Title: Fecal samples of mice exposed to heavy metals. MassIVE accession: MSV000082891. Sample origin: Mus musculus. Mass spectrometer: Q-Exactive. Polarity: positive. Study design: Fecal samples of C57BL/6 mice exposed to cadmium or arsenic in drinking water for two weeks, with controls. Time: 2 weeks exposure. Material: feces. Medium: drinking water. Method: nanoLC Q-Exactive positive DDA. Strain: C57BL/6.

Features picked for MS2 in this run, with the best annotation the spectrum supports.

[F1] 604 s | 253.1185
81.0706/3 95.0863/4 105.0705/4 107.0862/3 108.0450/5[C6H6NO+] 111.0810/5[C7H11O+] 123.0811/3 125.0965/8[C8H13O+] 133.1016/5[C10H13+] 147.1168/3 150.0917/3 157.1017/3 164.1074/9[C10H14NO+ (loss of C2H3NO3)] 168.1023/75[C9H14NO2+ (loss of C3H3NO2)] 171.1174/4 175.1121/4 177.0550/6[C10H9O3+ (loss of C2H8N2O)] 178.0586/7 193.0850/4 195.1001/8 196.0974/100[C10H14NO3+ (loss of C2H3NO)] 207.1135/83[C11H15N2O2+ (loss of CH2O2)] 210.1133/4 217.1231/5 235.1085/8[C12H15N2O3+ (loss of H2O)] 235.1337/4 236.0379/3 253.1192/55[C12H17N2O4+ (precursor)]
Interpretation: C12H17N2O4+; most likely C12H16N2O4 as [M+H]+. No structure assigned. Class: Carboxylic acids and derivatives.
Chance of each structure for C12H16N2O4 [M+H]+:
CCCCc1cnc(C(=O)NCC(=O)O)c(O)c1 (in silico), p=0.11
CC(O)CCc1ccc(C(=O)NCC(=O)O)nc1 (in silico), p=0.03
not listed, p=0.86

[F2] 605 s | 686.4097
70.0660/16[C4H8N+] 72.0816/17[C4H10N+] 84.0815/6[C5H10N+] 86.0971/78[C5H12N+] 110.0718/4[C5H8N3+] 116.0711/9[C5H10NO2+] 120.0812/7[C8H10N+] 173.0560/23[C6H9N2O4+] 181.0501/7[C9H9O4+] 185.1656/16[C10H21N2O+] 199.0722/9[C8H11N2O4+] 199.1810/7[C11H23N2O+] 201.1240/9[C9H17N2O3+] 213.1602/11[C11H21N2O2+] 215.1401/5[C10H19N2O3+] 216.0991/7[C8H14N3O4+] 227.1763/8[C12H23N2O2+] 229.1187/10[C10H17N2O4+] 229.1547/5 242.1504/8[C11H20N3O3+] 244.0932/100[C9H14N3O5+] 286.1409/11[C12H20N3O5+] 311.1715/6 312.1563/8[C14H22N3O5+] 329.1828/19 343.1618/7 357.1776/46 411.2251/4
Interpretation: C31H56N7O10+; most likely C31H55N7O10 as [M+H]+. No structure assigned.

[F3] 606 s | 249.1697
67.0552/44[C5H7+] 71.0500/25[C4H7O+] 79.0550/19[C6H7+] 81.0707/78[C6H9+] 83.0500/22[C5H7O+] 83.0863/16[C6H11+] 85.0655/22[C5H9O+] 93.0706/48[C7H9+] 95.0862/61[C7H11+] 97.0655/46[C6H9O+] 107.0861/31[C8H11+] 109.1018/19[C8H13+] 111.0812/12[C7H11O+] 121.1017/27[C9H13+] 131.0858/14[C10H11+] 133.1016/25[C10H13+] 135.1173/100[C10H15+] 136.1206/55 137.0601/14 147.1172/13 149.1329/72[C11H17+] 159.1172/36[C12H15+ (loss of H10O5)] 161.0965/19 167.1434/56[C11H19O+ (loss of CH6O4)] 177.1280/39[C12H17O+ (loss of H8O4)] 195.1386/98[C12H19O2+ (loss of 3 H2O)] 196.1422/16 213.1491/61[C12H21O3+ (loss of 2 H2O)]
Interpretation: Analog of Dodecanedioic acid (O=C(O)CCCCCCCCCCC(=O)O); mass difference +18.0106, +H2O. That gives C12H25O5+. The link is tentative.

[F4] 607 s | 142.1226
54.0349/5[C3H4N+ (loss of C5H12O)] 55.0188/5[C3H3O+ (loss of C5H13N)] 55.0552/46[C4H7+ (loss of C4H9NO)] 57.0709/13[C4H9+ (loss of C4H7NO)] 67.0552/5[C5H7+ (loss of C3H9NO)] 69.0343/11[C4H5O+ (loss of C4H11N)] 69.0708/24[C5H9+ (loss of C3H7NO)] 71.0500/6[C4H7O+ (loss of C4H9N)] 72.0452/4[C3H6NO+ (loss of C5H10)] 79.0551/9[C6H7+ (loss of C2H9NO)] 81.0706/12[C6H9+ (loss of C2H7NO)] 83.0499/10[C5H7O+ (loss of C3H9N)] 83.0863/79[C6H11+ (loss of C2H5NO)] 84.0451/4 85.0291/9 85.0655/7[C5H9O+ (loss of C3H7N)] 86.0607/14[C4H8NO+ (loss of C4H8)] 96.0896/8 97.0654/26[C6H9O+ (loss of C2H7N)] 97.1018/100[C7H13+ (loss of CH3NO)] 100.0764/7[C5H10NO+ (loss of C3H6)] 100.1127/15[C6H14N+ (loss of C2H2O)] 107.0861/15[C8H11+ (loss of H2O + NH3)] 113.9641/11 125.0602/9 125.0712/6 125.0966/59[C8H13O+ (loss of NH3)] 142.1230/62[C8H16NO+ (precursor)]
Interpretation: Tentative composition C8H16NO+.

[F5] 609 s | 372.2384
60.0817/21[C3H10N+] 62.0610/7[C2H8NO+] 70.0660/8[C4H8N+] 81.0706/7[C6H9+] 85.0291/50[C4H5O2+] 86.0972/21[C5H12N+] 88.0764/27[C4H10NO+] 91.0588/5 116.0711/26[C5H10NO2+] 123.1172/6[C9H15+] 133.1016/6[C10H13+] 144.1023/7[C7H14NO2+] 147.1172/34[C11H15+] 165.1278/26[C11H17O+] 175.1122/11[C12H15O+] 181.0500/26[C9H9O4+] 183.1381/5[C11H19O2+] 186.1494/20[C10H20NO2+] 193.1230/25[C12H17O2+] 211.1330/8[C12H19O3+] 267.1598/20[C15H23O4+] 286.0110/5 293.2117/9[C18H29O3+ (loss of CH5NO3)] 295.1548/9[C16H23O5+ (loss of C3H11NO)] 313.1651/7[C16H25O6+ (loss of C3H9N)] 326.1360/6 354.2064/7[C19H30O6+•] 372.2390/100[C19H34NO6+ (precursor)]
Interpretation: [M+H]+ of CAR 12:2;O2, C19H33NO6 (rule-based lipid annotation).

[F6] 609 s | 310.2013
60.0818/6[C3H10N+] 79.0551/4 81.0707/5[C6H9+] 85.0291/100[C4H5O2+] 93.0705/6[C7H9+] 103.0396/3 105.0705/5[C8H9+] 107.0861/3 121.1016/10[C9H13+] 131.0859/4[C10H11+] 144.1022/3 149.0965/5[C10H13O+] 152.0572/2 157.0499/8[C7H9O4+] 177.0552/3 251.1283/6[C14H19O4+ (loss of C3H9N)] 310.2023/17[C17H28NO4+ (precursor)]
Interpretation: Fragments are those of a acylcarnitine. Mass fits CAR 10:3, C17H27NO4, as [M+H]+.

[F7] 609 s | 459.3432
70.0660/5[C4H8N+] 72.0816/9[C4H10N+] 84.0815/20[C5H10N+] 86.0971/18[C5H12N+] 89.0604/10 116.0711/8[C5H10NO2+] 128.0710/5[C6H10NO2+] 130.0867/23[C6H12NO2+] 135.1172/11[C10H15+] 146.0605/5[C9H8NO+] 147.1132/12[C6H15N2O2+] 151.1122/10[C10H15O+] 173.1292/13[C8H17N2O2+] 180.1023/15[C10H14NO2+] 193.1228/9[C12H17O2+] 195.1384/6[C12H19O2+] 243.2072/12[C13H27N2O2+] 255.2073/52[C14H27N2O2+] 268.1247/4 277.2170/27 295.2275/100[C18H31O3+] 301.2129/5[C15H29N2O4+] 303.1713/8 327.2286/43[C17H31N2O4+] 329.1174/8 379.3333/7[C23H43N2O2+ (loss of CH4O4)] 441.3343/12[C24H45N2O5+ (loss of H2O)] 459.3448/22[C24H47N2O6+ (precursor)]
Interpretation: C24H47N2O6+; most likely C24H46N2O6 as [M+H]+. No structure assigned.

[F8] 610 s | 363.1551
81.0707/2 107.0861/3 124.0762/3 135.0808/5[C9H11O+] 136.0760/3 152.0709/26[C8H10NO2+] 166.0866/38[C9H12NO2+] 168.0657/2 170.1543/3 181.0864/3 182.0814/2 194.0816/100[C10H12NO3+] 196.0971/2 251.0472/8 275.1397/13[C15H19N2O3+ (loss of C3H4O3)] 285.1244/2 303.1347/14[C16H19N2O4+ (loss of C2H4O2)] 317.1501/4[C17H21N2O4+ (loss of CH2O2)] 328.1551/3 345.1455/4[C18H21N2O5+ (loss of H2O)]
Interpretation: Tentative composition C18H23N2O6+.

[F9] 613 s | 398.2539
60.0817/35[C3H10N+] 67.0551/13[C5H7+] 71.0500/6[C4H7O+] 79.0550/11[C6H7+] 81.0706/28[C6H9+] 85.0291/100[C4H5O2+] 86.0971/6[C5H12N+] 91.0549/10[C7H7+] 93.0705/18[C7H9+] 95.0862/16[C7H11+] 105.0705/9[C8H9+] 107.0861/17[C8H11+] 109.1017/13[C8H13+] 117.0704/12[C9H9+] 119.0860/6[C9H11+] 121.1017/8[C9H13+] 123.1173/10[C9H15+] 131.0859/9[C10H11+] 133.1016/24[C10H13+] 135.1172/12[C10H15+] 144.1023/13[C7H14NO2+] 145.0499/6[C6H9O4+] 149.1329/12[C11H17+] 151.1121/11[C10H15O+] 159.1172/22[C12H15+] 177.1279/16[C12H17O+] 195.1385/6[C12H19O2+] 398.2545/98[C21H36NO6+ (precursor)]
Interpretation: acylcarnitine; CAR 14:3;O2; C21H35NO6; [M+H]+.

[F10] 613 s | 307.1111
61.0115/2 75.0271/2 81.0706/3 88.0400/100[C3H6NO2+] 93.0706/2 95.0862/3 107.0861/2 121.1017/3 130.0655/9[C9H8N+] 133.0322/12[C5H9O2S+] 156.0811/44[C11H10N+] 157.0748/2 158.0603/3 162.0586/27[C6H12NO2S+] 174.0793/4 195.0920/4[C13H11N2+] 197.1080/3 204.0848/11[C12H14NS+] 213.1027/56[C13H13N2O+ (loss of C2H6O2S)] 243.0956/8[C14H15N2S+ (loss of CH2O2 + H2O)] 261.1061/6[C14H17N2OS+ (loss of CH2O2)] 289.1010/16[C15H17N2O2S+ (loss of H2O)] 307.1130/3[C15H19N2O3S+ (precursor)]
Interpretation: Tentative composition C15H19N2O3S+.

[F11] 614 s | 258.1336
81.0343/9[C5H5O+] 91.0549/3 93.0707/3 100.0400/3 107.0861/3 110.0609/4 117.0704/100[C9H9+] 118.0737/3 119.0860/7[C9H11+] 121.0654/5[C8H9O+] 131.0496/3 131.0861/4[C10H11+] 135.0809/8[C9H11O+] 149.0966/8[C10H13O+] 159.0809/7[C11H11O+ (loss of CH9NO4)] 163.0758/36[C10H11O2+ (loss of C2H9NO3)] 168.1024/4[C9H14NO2+ (loss of C3H6O3)] 177.0916/34[C11H13O2+ (loss of CH7NO3)] 181.0866/3 187.0760/4 195.1021/53[C11H15O3+ (loss of CH5NO2)] 196.0957/4 205.0866/18[C12H13O3+ (loss of 2 H2O + NH3)] 212.1646/3 223.0971/14[C12H15O4+ (loss of H2O + NH3)] 240.1601/14 240.1957/3 241.1075/5[C12H17O5+ (loss of NH3)]
Interpretation: The ion is C12H20NO5+.

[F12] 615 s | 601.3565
70.0660/4 72.0817/3 84.0815/2 86.0972/100[C5H12N+] 116.0712/3 132.1023/2 143.1182/3 157.1340/20[C8H17N2O+] 171.1134/4[C8H15N2O2+] 173.0563/6[C6H9N2O4+] 185.1292/13[C9H17N2O2+] 201.1242/6[C9H17N2O3+] 225.1965/2 229.1189/3 241.1190/6[C11H17N2O4+] 242.1506/3 244.0931/2 245.1869/5[C12H25N2O3+] 258.1457/19[C11H20N3O4+] 268.1300/3 270.1460/4 286.1406/80[C12H20N3O5+] 329.1829/2 339.1671/2 354.2037/4 357.1779/22[C15H25N4O6+]
Interpretation: C27H49N6O9+; most likely C27H48N6O9 as [M+H]+. No structure assigned.
